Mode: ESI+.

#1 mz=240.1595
[159.1170,32] C12H15+
[163.0754,51] C10H11O2+
[205.1226,100] C13H17O2+
[206.1262,7]
[217.9598,6]
[222.1494,7] C13H20NO2+
[240.1599,8] C13H22NO3+ (precursor)
Call: Composition C13H22NO3+; not identified further. Likely class: Phenylpropanoic acids. Estimated probability 1.00. Observed at 4.0 min.

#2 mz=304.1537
[82.0652,13] C5H8N+
[105.0336,6] C7H5O+ benzoyl
[150.0914,7] C9H12NO+
[182.1176,100] C10H16NO2+
[183.1211,6]
[226.8935,5]
[304.1537,55] C17H22NO4+ (precursor)
Call: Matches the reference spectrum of Cocaine. Formula C17H21NO4, ion [M+H]+, structure COC(=O)C1C(OC(=O)c2ccccc2)CC2CCC1N2C. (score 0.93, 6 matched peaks). Observed at 2.3 min.

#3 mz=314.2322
[85.0285,100] C4H5O2+
[149.0595,4]
[153.1276,11] C10H17O+
[157.0498,4]
[255.1592,18] C14H23O4+
[314.2318,48] C17H32NO4+ (precursor)
Call: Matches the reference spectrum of CAR 10:1: C17H32NO4, ion [M]+. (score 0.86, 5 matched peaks). Observed at 5.4 min.

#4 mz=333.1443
[227.1182,6] C14H15N2O+
[241.0965,13] C14H13N2O2+
[255.1127,100] C15H15N2O2+
[256.1160,14]
[283.1078,21] C16H15N2O3+
[301.1173,40] C16H17N2O4+
[302.1212,4]
Call: Likely formula C17H20N2O5 ([M+H]+, ion C17H21N2O5+). Estimated probability 0.98. Observed at 3.8 min.

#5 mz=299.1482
[57.0341,6] C3H5O+
[61.0289,5] C2H5O2+
[69.0338,88] C4H5O+
[83.0495,27] C5H7O+
[85.0286,26] C4H5O2+
[87.0445,5] C4H7O2+
[103.0389,7] C4H7O3+
[107.0855,44] C8H11+
[111.0440,20] C6H7O2+
[119.0859,4] C9H11+
[129.0544,41] C6H9O3+
[135.0804,100] C9H11O+
[147.0654,22] C6H11O4+
[165.0761,16] C6H13O5+
Call: Likely formula C15H22O6 ([M+H]+, ion C15H23O6+). Estimated probability 0.98. Observed at 2.3 min.
Candidates for C15H22O6 [M+H]+, with the chance of each: 0.14 Cc1ccc(C2OCC(O)C(C(O)C(O)CO)O2)cc1C | 0.11 Cc1ccc(C2OC(CO)C(O)C(C(O)CO)O2)cc1C | 0.05 Cc1ccc(C2OCC(O)C(C(O)C(O)CO)O2)c(C)c1 | 0.70 not listed

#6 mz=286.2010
[60.0813,11] C3H10N+
[85.0285,100] C4H5O2+
[97.1012,4] C7H13+
[227.1279,10] C12H19O4+
[286.2009,38] C15H28NO4+ (precursor)
Call: Composition C15H28NO4+; not identified further. Likely class: Fatty Acyls. Estimated probability 1.00. Observed at 3.0 min.

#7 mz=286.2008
[60.0814,6] C3H10N+
[85.0285,100] C4H5O2+
[227.1290,12] C12H19O4+
[286.2011,40] C15H28NO4+ (precursor)
Call: Fragments are those of a acylcarnitine. Mass fits CAR 8:1, C15H27NO4, as [M+H]+. Observed at 3.6 min.

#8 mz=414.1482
[172.0968,4] C8H14NO3+
[221.1073,100] C15H13N2+
[222.1102,10]
[247.1231,11] C17H15N2+
[269.0733,11] C15H13N2OS+
[366.1810,24] C21H24N3O3+
[414.1476,25] C21H24N3O4S+ (precursor)
Call: Likely formula C21H23N3O4S ([M+H]+, ion C21H24N3O4S+). Likely class: Benzothiazepines. Estimated probability 0.97. Observed at 2.4 min.
Candidates for C21H23N3O4S [M+H]+, with the chance of each: 0.20 O=C(O)COCCN1CCN(C2=Nc3ccccc3S(=O)c3ccccc32)CC1 (in silico) | 0.80 not listed

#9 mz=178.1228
[58.0656,18] C3H8N+
[90.9478,3]
[91.0542,11] C7H7+
[119.0492,47] C8H7O+
[120.0524,2]
[128.9506,4]
[146.9617,2]
[172.9522,2]
[178.1227,100] C11H16NO+ (precursor)
Call: Composition C11H16NO+; not identified further. Estimated probability 1.00. Observed at 2.9 min.
Candidates for C11H16NO [M]+, with the chance of each: 0.18 (3-formylphenyl)methyl-trimethylazanium, C[N+](C)(C)Cc1cccc(C=O)c1 | 0.18 (2-formylphenyl)methyl-trimethylazanium, C[N+](C)(C)Cc1ccccc1C=O | 0.16 trimethyl(phenacyl)azanium, C[N+](C)(C)CC(=O)c1ccccc1 | 0.04 (4-formylphenyl)methyl-trimethylazanium, C[N+](C)(C)Cc1ccc(C=O)cc1 | 0.44 not listed

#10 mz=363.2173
[90.9767,13]
[97.0649,25] C6H9O+
[109.0650,12] C7H9O+
[121.0649,100] C8H9O+
[123.0805,17] C8H11O+
[145.1011,13] C11H13+
[147.1168,12] C11H15+
[267.1739,22] C19H23O+
[291.1744,15] C21H23O+
[297.1845,12] C20H25O2+
[309.1849,33] C21H25O2+
[327.1954,25] C21H27O3+
[345.2054,12] C21H29O4+
[363.2171,96] C21H31O5+ (precursor)
Call: [M+H]+, C21H30O5, CC12CCC(=O)C=C1CCC1C2C(O)CC2(C)C1CCC2(O)C(=O)CO, Hydrocortisone [level 2]. (Steroids and steroid derivatives). Observed at 4.6 min.

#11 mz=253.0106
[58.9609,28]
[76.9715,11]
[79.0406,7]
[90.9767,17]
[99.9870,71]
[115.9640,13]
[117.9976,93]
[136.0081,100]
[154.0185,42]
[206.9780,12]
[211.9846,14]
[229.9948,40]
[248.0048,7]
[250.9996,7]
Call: Unknown. Observed at 5.6 min.

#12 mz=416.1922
[66.9250,5]
[89.0597,5] C4H9O2+
[136.9695,5]
[141.0181,7] C6H5O4+
[147.0804,7] C10H11O+
[159.1170,69] C12H15+
[163.0753,27] C10H11O2+
[205.1224,100] C13H17O2+
[206.1254,4]
[221.1070,4]
[352.3599,5]
Call: Likely formula C19H26O9 ([M+NH4]+, ion C19H30NO9+). Estimated probability 0.98. Observed at 2.5 min.

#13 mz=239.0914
[89.0597,6] C4H9O2+
[179.0702,100] C10H11O3+
[193.0858,95] C11H13O3+
[215.9207,6]
[221.0813,13] C12H13O4+
[239.0906,29] C12H15O5+ (precursor)
Call: Likely formula C12H14O5 ([M+H]+, ion C12H15O5+). Estimated probability 0.96. Observed at 2.1 min.
Candidates for C12H14O5 [M+H]+, with the chance of each: 0.19 3-carboxy-4-methyl-5-propylene-2-furanpropanoic acid, CC=Cc1oc(CCC(=O)O)c(C(=O)O)c1C | 0.14 3,4-dimethyl-5-carboxyethyl-2-furanacrylic acid, Cc1c(C=CC(=O)O)oc(CCC(=O)O)c1C | 0.04 CC1=CC(=O)C(CC(=O)O)(CC(=O)O)C(C)=C1 | 0.03 CC1=CC=C(C)C(CC(=O)O)(CC(=O)O)C1=O | 0.60 not listed

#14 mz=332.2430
[60.0812,14] C3H10N+
[85.0285,100] C4H5O2+
[145.0496,11] C6H9O4+
[153.1272,6] C10H17O+
[332.2432,56] C17H34NO5+ (precursor)
Call: Fragments are those of a acylcarnitine. Mass fits CAR 10:0;O, C17H33NO5, as [M+H]+. Observed at 4.2 min.

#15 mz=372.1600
[148.0505,26] C7H6N3O+
[148.0869,6] C8H10N3+
[176.0819,100] C9H10N3O+
[177.0857,4]
[372.1588,70] C19H23ClN5O+ (precursor)
Call: C19H22ClN5O, seen as [M+H]+; assigned to Trazodone, O=c1n(CCCN2CCN(c3cccc(Cl)c3)CC2)nc2ccccn12. Likely class: Diazinanes. Estimated probability 1.00. Observed at 3.3 min.
Candidates for C19H22ClN5O [M+H]+, with the chance of each: 1.00 Trazodone, O=c1n(CCCN2CCN(c3cccc(Cl)c3)CC2)nc2ccccn12 | 0.00 not listed

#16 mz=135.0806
[53.9396,11]
[55.9350,7]
[56.9653,7]
[72.9377,9]
[73.9566,5]
[84.9596,49]
[91.0546,9] C7H7+
[97.0076,7]
[102.9569,6]
[102.9702,7]
[107.0489,10] C7H7O+
[107.0855,100] C8H11+
[126.9554,29]
[135.0807,19] C9H11O+ (precursor)
Call: Likely formula C9H10O ([M+H]+, ion C9H11O+). Estimated probability 0.92. Observed at 2.3 min.
Candidates for C9H10O [M+H]+, with the chance of each: 0.32 2,4-Dimethylbenzaldehyde, Cc1ccc(C=O)c(C)c1 | 0.13 3,4-Dimethylbenzaldehyde, Cc1ccc(C=O)cc1C | 0.07 1,4,5,6-tetrahydroinden-2-one, O=C1C=C2CCCC=C2C1 | 0.48 not listed

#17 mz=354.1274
[84.0809,14] C5H10N+
[210.0372,21] C13H8NS+
[221.1076,22] C15H13N2+
[253.0793,67] C15H13N2S+
[254.0822,6]
[279.0945,10] C17H15N2S+
[354.1273,100] C19H20N3O2S+ (precursor)
Call: Likely formula C19H19N3O2S ([M+H]+, ion C19H20N3O2S+). Likely class: Benzothiazepines. Estimated probability 0.99. Observed at 2.9 min.
Candidates for C19H19N3O2S [M+H]+, with the chance of each: 0.20 O=C(O)CN1CCN(C2=Nc3ccccc3Sc3ccccc32)CC1 (in silico) | 0.80 not listed

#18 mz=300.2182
[60.0812,6] C3H10N+
[69.0702,5] C5H9+
[85.0285,100] C4H5O2+
[89.0597,7]
[111.1172,5] C8H15+
[133.0859,5]
[135.0098,4]
[139.1118,20] C9H15O+
[241.0975,24]
[241.1431,8] C13H21O4+
[251.0694,4]
[255.1141,4]
[283.1077,20]
[300.2162,49] C16H30NO4+ (precursor)
Call: Level 3: CAR 9:1 | C16H29NO4 | [M+H]+. Observed at 3.8 min.

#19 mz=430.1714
[90.9767,13]
[141.0179,10] C6H5O4+
[158.9640,12]
[163.0754,7] C10H11O2+
[191.1065,100] C12H15O2+
[219.1018,71] C13H15O3+
[254.1385,7] C13H20NO4+
Call: Likely formula C19H24O10 ([M+NH4]+, ion C19H28NO10+). Estimated probability 0.96. Observed at 2.9 min.
Candidates for C19H24O10 [M+NH4]+, with the chance of each: 0.35 CC(Cc1ccc(C(C)C(=O)OC2OC(C(=O)O)C(O)C(O)C2O)cc1)C(=O)O | 0.04 CC(Cc1ccc(C(C)C(=O)O)cc1)C(=O)OC1OC(C(=O)O)C(O)C(O)C1O (in silico) | 0.61 not listed

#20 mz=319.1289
[164.0711,5] C9H10NO2+
[226.0739,8]
[229.0973,16] C13H13N2O2+
[240.0881,5] C11H14NO5+
[241.0972,100] C14H13N2O2+
[255.1127,14] C15H15N2O2+
[256.0966,49] C15H14NO3+
[257.1003,6]
[283.1070,90] C16H15N2O3+
[284.1133,5]
[301.1176,23] C16H17N2O4+
[302.1011,7] C16H16NO5+
Call: Likely formula C16H18N2O5 ([M+H]+, ion C16H19N2O5+). Estimated probability 0.99. Observed at 2.2 min.
Candidates for C16H18N2O5 [M+H]+, with the chance of each: 0.19 C=CC1=C(C)C(=O)NC1(O)C=C1NC(=O)C(CCC(=O)O)=C1C | 0.08 C=CC1=C(C)C(=O)NC1=CC1(O)NC(=O)C(CCC(=O)O)=C1C | 0.06 C=CC1=C(C)C(O)(C=C2NC(=O)C(CCC(=O)O)=C2C)NC1=O | 0.67 not listed

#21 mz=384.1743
[158.1176,9] C8H16NO2+
[221.1074,15] C15H13N2+
[253.0793,100] C15H13N2S+
[254.0825,8]
[279.0946,14] C17H15N2S+
[384.1742,41] C21H26N3O2S+ (precursor)
Call: Putatively Quetiapine (C21H25N3O2S, [M+H]+): OCCOCCN1CCN(C2=Nc3ccccc3Sc3ccccc32)CC1. Belongs to Organoheterocyclic compounds / Benzothiazepines. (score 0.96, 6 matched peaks). Observed at 3.3 min.

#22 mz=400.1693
[158.1178,7] C8H16NO2+
[221.1075,100] C15H13N2+
[222.1109,9]
[247.1225,8] C17H15N2+
[269.0734,10] C15H13N2OS+
[352.2021,27] C21H26N3O2+
[400.1690,32] C21H26N3O3S+ (precursor)
Call: Level 2: Quetiapine Sulfoxide | C21H25N3O3S | [M+H]+ | [O-][S+]1c2ccccc2N=C(N2CCN(CCOCCO)CC2)c2ccccc21. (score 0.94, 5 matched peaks). Observed at 2.2 min.

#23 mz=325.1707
[58.0656,7]
[109.0449,84] C7H6F+ fluorobenzyl
[116.0495,8] C8H6N+
[166.0655,4]
[234.0712,12]
[247.0792,4]
[262.1024,35] C18H13FN+
[263.1056,4]
[325.1709,100] C20H22FN2O+ (precursor)
Call: Level 2: Citalopram | C20H21FN2O | [M+H]+ | CN(C)CCCC1(c2ccc(F)cc2)OCc2cc(C#N)ccc21. (Benzenoids / Benzene and substituted derivatives). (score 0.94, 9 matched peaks). Observed at 4.5 min.

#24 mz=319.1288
[108.1236,5]
[241.0972,55] C14H13N2O2+
[255.1134,8] C15H15N2O2+
[256.0967,23] C15H14NO3+
[283.1070,100] C16H15N2O3+
[284.1115,7]
[301.1173,19] C16H17N2O4+
Call: Likely formula C16H18N2O5 ([M+H]+, ion C16H19N2O5+). Estimated probability 0.96. Observed at 2.6 min.
Candidates for C16H18N2O5 [M+H]+, with the chance of each: 0.19 C=CC1=C(C)C(=O)NC1(O)C=C1NC(=O)C(CCC(=O)O)=C1C | 0.08 C=CC1=C(C)C(=O)NC1=CC1(O)NC(=O)C(CCC(=O)O)=C1C | 0.06 C=CC1=C(C)C(O)(C=C2NC(=O)C(CCC(=O)O)=C2C)NC1=O | 0.67 not listed

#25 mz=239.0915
[84.9599,7]
[89.0598,7] C4H9O2+
[179.0702,93] C10H11O3+
[180.0727,4]
[193.0860,100] C11H13O3+
[221.0831,8]
[239.0911,41] C12H15O5+ (precursor)
Call: Likely formula C12H14O5 ([M+H]+, ion C12H15O5+). Estimated probability 0.97. Observed at 4.1 min.
Candidates for C12H14O5 [M+H]+, with the chance of each: 0.19 3-carboxy-4-methyl-5-propylene-2-furanpropanoic acid, CC=Cc1oc(CCC(=O)O)c(C(=O)O)c1C | 0.14 3,4-dimethyl-5-carboxyethyl-2-furanacrylic acid, Cc1c(C=CC(=O)O)oc(CCC(=O)O)c1C | 0.04 CC1=CC(=O)C(CC(=O)O)(CC(=O)O)C(C)=C1 | 0.03 CC1=CC=C(C)C(CC(=O)O)(CC(=O)O)C1=O | 0.60 not listed

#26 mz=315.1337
[84.9598,7]
[99.0240,7]
[149.0595,30] C9H9O2+
[227.1178,100] C14H15N2O+
[232.9279,8]
[255.1131,38] C15H15N2O2+
[269.1280,35] C16H17N2O2+
[287.1392,58] C16H19N2O3+
[297.1224,30] C17H17N2O3+
Call: Likely formula C17H18N2O4 ([M+H]+, ion C17H19N2O4+). Estimated probability 0.84. Observed at 4.4 min.
Candidates for C17H18N2O4 [M+H]+, with the chance of each: 0.20 C=CC1=C(C)C(=O)NC1=Cc1[nH]c(C=O)c(CCC(=O)O)c1C | 0.09 C=CC1=C(C)C(=Cc2[nH]c(C=O)c(CCC(=O)O)c2C)NC1=O | 0.71 not listed

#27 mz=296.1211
[70.0655,7] C4H8N+
[210.0372,19] C13H8NS+
[211.0399,1]
[221.1074,8] C15H13N2+
[227.0639,9] C13H11N2S+
[232.9282,2]
[253.0792,28] C15H13N2S+
[254.0820,2]
[279.0947,4] C17H15N2S+
[296.1210,100] C17H18N3S+ (precursor)
Call: [M+H]+ of C17H17N3S; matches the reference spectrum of c1cccc2c1N=C(N1CCNCC1)c1ccccc1S2. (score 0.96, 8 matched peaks). Observed at 2.7 min.

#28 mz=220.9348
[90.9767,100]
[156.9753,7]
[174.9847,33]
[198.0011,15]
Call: Unknown. Observed at 2.9 min.

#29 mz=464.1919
[137.0598,13] C8H9O2+
[203.0702,87] C12H11O3+
[204.0738,7]
[288.1590,100] C17H22NO3+
[289.1617,10]
[464.1894,7] C23H30NO9+ (precursor)
Call: Likely formula C23H29NO9 ([M+H]+, ion C23H30NO9+). Likely class: Organooxygen compounds. Estimated probability 0.98. Observed at 4.0 min.
Candidates for C23H29NO9 [M+H]+, with the chance of each: 0.21 COc1cc(C=CC=CC(=O)N2CCCCC2)ccc1OC1OC(C(=O)O)C(O)C(O)C1O (in silico) | 0.03 COc1ccc(C=CC=CC(=O)N2CCCCC2)cc1OC1OC(C(=O)O)C(O)C(O)C1O (in silico) | 0.76 not listed

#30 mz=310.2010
[59.0497,11] C3H7O+
[60.0814,5] C3H10N+
[85.0285,100] C4H5O2+
[105.0699,6] C8H9+
[121.1011,6] C9H13+
[131.0851,5] C10H11+
[157.0497,4] C7H9O4+
[286.9211,10]
[310.2010,38] C17H28NO4+ (precursor)
Call: Composition C17H28NO4+; not identified further. Likely class: Fatty Acyls. Estimated probability 0.94. Observed at 3.7 min.

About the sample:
Mass spectrometer: Q-Exactive plus
Study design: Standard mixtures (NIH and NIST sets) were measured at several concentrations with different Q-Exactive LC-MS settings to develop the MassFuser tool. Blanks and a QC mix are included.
Run type: standard
Dose: 0.25 relative concentration
Material: NIST standard mixture
Method: MS1 resolution 17K, TOP8
Title: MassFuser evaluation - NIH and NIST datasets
